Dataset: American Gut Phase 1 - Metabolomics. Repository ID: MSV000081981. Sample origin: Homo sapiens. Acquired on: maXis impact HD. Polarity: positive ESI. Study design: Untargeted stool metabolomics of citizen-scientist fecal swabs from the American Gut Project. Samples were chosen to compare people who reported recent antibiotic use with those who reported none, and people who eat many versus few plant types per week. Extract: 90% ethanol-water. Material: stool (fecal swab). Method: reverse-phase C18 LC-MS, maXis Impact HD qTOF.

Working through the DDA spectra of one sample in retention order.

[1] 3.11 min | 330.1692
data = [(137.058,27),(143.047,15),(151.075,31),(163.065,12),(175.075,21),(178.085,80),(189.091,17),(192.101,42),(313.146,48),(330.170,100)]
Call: C19H24NO4+; most likely C19H23NO4 as [M+H]+. No structure assigned. Likely class: Isoquinolines and derivatives. Estimated probability 0.95.
Peaks: 151.075 = C9H11O2+ (C10H13NO2 lost) | 175.075 = C11H11O2+ (C8H13NO2 lost) | 178.085 = C10H12NO2+ (C9H12O2 lost) | 189.091 = C12H13O2+ (C7H11NO2 lost) | 192.101 = C11H14NO2+ (C8H10O2 lost) | 330.170 = C19H24NO4+ precursor
Structure candidates for C19H23NO4 [M+H]+, most likely first: 16% COc1cc2c(cc1O)C(Cc1ccc(OC)c(OC)c1)NCC2 | 7% COc1cc2c(cc1O)CCNC2Cc1ccc(OC)c(OC)c1 (in silico) | 77% something else

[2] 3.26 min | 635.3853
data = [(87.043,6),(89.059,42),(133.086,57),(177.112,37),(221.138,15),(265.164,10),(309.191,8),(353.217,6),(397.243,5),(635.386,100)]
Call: Composition C28H59O15+; not identified further. Likely class: Organooxygen compounds. Estimated probability 0.99.
Peaks: 87.043 = C4H7O2+ | 89.059 = C4H9O2+ | 133.086 = C6H13O3+ | 177.112 = C8H17O4+ | 221.138 = C10H21O5+ | 265.164 = C12H25O6+ | 309.191 = C14H29O7+ | 353.217 = C16H33O8+ | 397.243 = C18H37O9+ | 635.386 = C28H59O15+ precursor

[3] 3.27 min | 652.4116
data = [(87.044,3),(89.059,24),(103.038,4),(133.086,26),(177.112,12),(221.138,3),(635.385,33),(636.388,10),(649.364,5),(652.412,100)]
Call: Level 3: C28H58O15 | [M+NH4]+ | HO-PEG14-OH or isomer | OCCOCCOCCOCCOCCOCCOCCOCCOCCOCCOCCOCCOCCOCCO.
Peaks: 87.044 = C4H7O2+ | 89.059 = C4H9O2+ | 133.086 = C6H13O3+ | 177.112 = C8H17O4+ | 221.138 = C10H21O5+ | 635.385 = C28H59O15+ (NH3 lost) | 652.412 = C28H62NO15+ precursor

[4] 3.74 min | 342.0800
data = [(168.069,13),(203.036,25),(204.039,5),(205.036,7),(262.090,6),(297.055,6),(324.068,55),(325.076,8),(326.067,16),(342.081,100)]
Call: [M+H]+, C18H13ClFN3O, OCc1ncc2n1-c1ccc(Cl)cc1C(c1ccccc1F)=NC2, alpha-Hydroxymidazolam [level 2].
Peaks: 203.036 = C11H8ClN2+ (C7H6FNO lost) | 262.090 = C17H11FN2+• | 324.068 = C18H12ClFN3+ (H2O lost) | 325.076 = C18H13ClFN3+• | 342.081 = C18H14ClFN3O+ precursor

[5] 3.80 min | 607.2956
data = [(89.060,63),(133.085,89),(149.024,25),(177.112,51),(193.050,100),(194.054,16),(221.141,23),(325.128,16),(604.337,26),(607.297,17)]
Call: C28H47O14+; most likely C28H46O14 as [M+H]+. No structure assigned. Likely class: Benzene and substituted derivatives. Estimated probability 0.97.
Peaks: 89.060 = C4H9O2+ | 133.085 = C6H13O3+ | 149.024 = C8H5O3+ | 177.112 = C8H17O4+ | 193.050 = C10H9O4+ | 325.128 = C16H21O7+ | 607.297 = C28H47O14+ precursor
Structure candidates for C28H46O14 [M+H]+, most likely first: 7% O=C(O)c1ccccc1C(=O)OCCOCCOCCOCCOCCOCCOCCOCCOCCOCCO (in silico) | 4% O=C(OCCOCCOCCOCCOCCO)c1ccc(C(=O)OCCOCCOCCOCCOCCO)cc1 | 3% O=C(OCCOCCOCCOCCOCCO)c1ccccc1C(=O)OCCOCCOCCOCCOCCO (in silico) | 86% something else

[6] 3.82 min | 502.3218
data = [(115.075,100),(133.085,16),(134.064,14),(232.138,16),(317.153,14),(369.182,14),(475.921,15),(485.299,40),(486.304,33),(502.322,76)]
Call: The ion is best explained as C29H42F2N3O2+.
Peaks: 115.075 = C6H11O2+ | 317.153 = C17H20FN3O2+• | 485.299 = C29H39F2N2O2+ (NH3 lost) | 486.304 = C29H40F2N2O2+• | 502.322 = C29H42F2N3O2+ precursor

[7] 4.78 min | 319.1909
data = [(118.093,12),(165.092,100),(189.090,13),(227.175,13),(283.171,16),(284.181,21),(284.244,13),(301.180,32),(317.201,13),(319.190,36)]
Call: Composition C19H27O4+; not identified further. Estimated probability 0.96.
Peaks: 165.092 = C10H13O2+ (C9H14O2 lost) | 189.090 = C12H13O2+ (C7H14O2 lost) | 301.180 = C19H25O3+ (H2O lost) | 319.190 = C19H27O4+ precursor

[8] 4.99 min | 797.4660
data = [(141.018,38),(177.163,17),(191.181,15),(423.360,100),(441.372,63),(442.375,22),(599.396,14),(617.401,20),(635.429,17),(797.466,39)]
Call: Composition C42H69O14+; not identified further. Estimated probability 0.96.
Peaks: 141.018 = C6H5O4+ | 177.163 = C13H21+ | 423.360 = C30H47O+ | 441.372 = C30H49O2+ | 617.401 = C36H57O8+ (C6H12O6 lost) | 635.429 = C40H59O6+ (C2H10O8 lost) | 797.466 = C42H69O14+ precursor

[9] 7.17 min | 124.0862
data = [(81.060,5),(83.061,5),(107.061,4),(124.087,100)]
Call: Composition C6H10N3+; not identified further. Estimated probability 0.92.
Peaks: 83.061 = C4H7N2+ (C2H3N lost) | 107.061 = C6H7N2+ (NH3 lost) | 124.087 = C6H10N3+ precursor
